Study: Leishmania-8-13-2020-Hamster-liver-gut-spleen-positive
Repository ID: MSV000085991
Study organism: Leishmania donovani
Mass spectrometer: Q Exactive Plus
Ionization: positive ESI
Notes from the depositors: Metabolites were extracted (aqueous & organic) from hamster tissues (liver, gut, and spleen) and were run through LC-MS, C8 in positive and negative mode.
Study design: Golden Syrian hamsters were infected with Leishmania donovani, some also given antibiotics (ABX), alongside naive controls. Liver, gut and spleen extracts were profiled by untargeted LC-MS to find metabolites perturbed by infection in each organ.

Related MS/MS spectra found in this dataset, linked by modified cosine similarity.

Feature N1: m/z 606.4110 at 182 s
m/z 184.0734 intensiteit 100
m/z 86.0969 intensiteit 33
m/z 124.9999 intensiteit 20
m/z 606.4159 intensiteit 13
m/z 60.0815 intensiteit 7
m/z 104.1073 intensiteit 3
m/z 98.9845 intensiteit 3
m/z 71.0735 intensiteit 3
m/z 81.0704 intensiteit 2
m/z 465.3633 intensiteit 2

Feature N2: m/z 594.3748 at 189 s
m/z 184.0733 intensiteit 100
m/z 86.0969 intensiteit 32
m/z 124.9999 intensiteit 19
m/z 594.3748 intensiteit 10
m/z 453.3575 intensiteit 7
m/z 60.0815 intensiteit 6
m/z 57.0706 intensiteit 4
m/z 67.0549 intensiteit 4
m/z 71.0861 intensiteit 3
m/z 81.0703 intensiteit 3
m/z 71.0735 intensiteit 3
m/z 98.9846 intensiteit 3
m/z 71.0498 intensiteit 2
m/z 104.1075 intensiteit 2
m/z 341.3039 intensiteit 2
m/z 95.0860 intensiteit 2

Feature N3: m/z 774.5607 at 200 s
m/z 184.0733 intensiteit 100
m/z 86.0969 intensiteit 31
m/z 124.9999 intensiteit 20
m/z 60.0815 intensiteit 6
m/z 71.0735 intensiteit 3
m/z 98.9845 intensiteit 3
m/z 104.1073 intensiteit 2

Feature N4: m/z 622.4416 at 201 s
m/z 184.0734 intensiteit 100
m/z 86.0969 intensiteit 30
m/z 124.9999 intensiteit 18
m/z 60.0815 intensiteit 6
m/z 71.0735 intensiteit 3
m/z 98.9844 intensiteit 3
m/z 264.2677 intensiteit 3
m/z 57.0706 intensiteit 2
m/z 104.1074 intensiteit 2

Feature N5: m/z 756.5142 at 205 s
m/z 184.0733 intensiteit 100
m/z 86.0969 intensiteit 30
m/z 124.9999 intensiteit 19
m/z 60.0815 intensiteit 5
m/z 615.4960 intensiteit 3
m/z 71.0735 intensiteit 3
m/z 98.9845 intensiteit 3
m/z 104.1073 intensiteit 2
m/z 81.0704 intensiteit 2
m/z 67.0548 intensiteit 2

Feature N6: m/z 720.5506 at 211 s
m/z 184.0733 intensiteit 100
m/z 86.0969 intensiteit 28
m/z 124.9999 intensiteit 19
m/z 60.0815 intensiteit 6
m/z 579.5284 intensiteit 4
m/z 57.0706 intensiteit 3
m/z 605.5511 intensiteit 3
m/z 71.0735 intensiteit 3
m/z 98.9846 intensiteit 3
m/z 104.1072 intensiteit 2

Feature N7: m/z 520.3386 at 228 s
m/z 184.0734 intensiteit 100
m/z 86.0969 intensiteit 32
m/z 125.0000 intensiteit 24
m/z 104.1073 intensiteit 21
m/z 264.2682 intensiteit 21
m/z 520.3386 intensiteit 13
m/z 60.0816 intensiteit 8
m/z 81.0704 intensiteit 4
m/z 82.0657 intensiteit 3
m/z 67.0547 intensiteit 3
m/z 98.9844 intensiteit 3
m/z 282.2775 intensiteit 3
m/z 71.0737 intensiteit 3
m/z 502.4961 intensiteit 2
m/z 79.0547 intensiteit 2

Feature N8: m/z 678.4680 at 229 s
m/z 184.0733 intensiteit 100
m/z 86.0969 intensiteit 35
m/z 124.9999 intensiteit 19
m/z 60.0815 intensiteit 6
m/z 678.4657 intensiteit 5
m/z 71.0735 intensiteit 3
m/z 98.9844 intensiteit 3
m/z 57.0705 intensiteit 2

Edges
N4 = N1 +CH4 (16.0306)
N8 = N1 +C4H8O (72.0569)
N3 = N1 +C11H20O (168.1497)
N5 = N1 +C10H14O (150.1031)
N6 = N4 +C7H14 (98.1090)
N4 = N7 +C6H14O (102.1030)
N5 = N2 +C12H18 (162.1394)

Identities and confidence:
N1: C31H61NO8P+; most likely C31H60NO8P as [M+H]+. No structure assigned. Estimated probability 0.97.
N4: PC 24:0, C32H64NO8P, [M+H]+; phosphatidylcholine by its class-specific fragments.
N8: The ion is C35H69NO9P+. Class: Glycerophospholipids.
N3: The ion is C42H81NO9P+. Class: Glycerophospholipids. Estimated probability 0.95.
N5: The ion is C41H75NO9P+. Another ion of the same compound would help confirm this.
N6: PC 31:0, C39H78NO8P, [M+H]+; phosphatidylcholine by its class-specific fragments.
N7: LPC 18:2, C26H50NO7P, [M+H]+; lysophosphatidylcholine by its class-specific fragments.
N2: The ion is C29H57NO9P+. Estimated probability 1.00.
